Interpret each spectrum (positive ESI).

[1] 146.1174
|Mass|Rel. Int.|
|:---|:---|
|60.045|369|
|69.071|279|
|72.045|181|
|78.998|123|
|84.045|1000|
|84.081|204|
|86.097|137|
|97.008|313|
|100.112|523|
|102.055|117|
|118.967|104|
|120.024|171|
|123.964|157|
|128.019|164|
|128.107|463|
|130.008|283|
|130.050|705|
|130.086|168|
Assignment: Composition C7H16NO2+; not identified further. Observed at 0.5 min.
Peak assignments: 130.086 C6H12NO2+ (loss of CH4) | 128.107 C7H14NO+ (loss of H2O) | 102.055 C4H8NO2+ (loss of C3H8) | 100.112 C6H14N+ (loss of CH2O2) | 86.097 C5H12N+ (loss of C2H4O2) | 84.081 C5H10N+ (loss of C2H6O2) | 84.045 C4H6NO+ (loss of C3H10O) | 72.045 C3H6NO+ (loss of C4H10O) | 69.071 C5H9+ (loss of C2H7NO2) | 60.045 C2H6NO+ (loss of C5H10O)

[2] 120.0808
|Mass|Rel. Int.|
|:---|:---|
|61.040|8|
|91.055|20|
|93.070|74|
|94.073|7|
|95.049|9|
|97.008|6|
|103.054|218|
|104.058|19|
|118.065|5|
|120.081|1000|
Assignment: Composition C8H10N+; not identified further. Observed at 0.5 min.
Peak assignments: 120.081 C8H10N+ precursor | 103.054 C8H7+ (loss of NH3) | 93.070 C7H9+ (loss of HCN) | 91.055 C7H7+ (loss of CH3N)

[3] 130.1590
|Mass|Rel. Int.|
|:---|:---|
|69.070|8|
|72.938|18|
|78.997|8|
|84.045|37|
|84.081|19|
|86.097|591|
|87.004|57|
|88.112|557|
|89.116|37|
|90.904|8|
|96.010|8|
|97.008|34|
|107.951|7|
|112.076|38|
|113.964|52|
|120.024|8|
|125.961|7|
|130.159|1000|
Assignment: Composition C8H20N+; not identified further. Likely class: Organonitrogen compounds. Observed at 0.4 min.
Peak assignments: 130.159 C8H20N+ precursor | 88.112 C5H14N+ (loss of C3H6) | 86.097 C5H12N+ (loss of C3H8)

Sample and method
Source: Homo sapiens
MS platform: Q Exactive
Study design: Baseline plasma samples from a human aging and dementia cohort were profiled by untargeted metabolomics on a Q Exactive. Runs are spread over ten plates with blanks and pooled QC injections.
Sample metadata: material: blood plasma
Study: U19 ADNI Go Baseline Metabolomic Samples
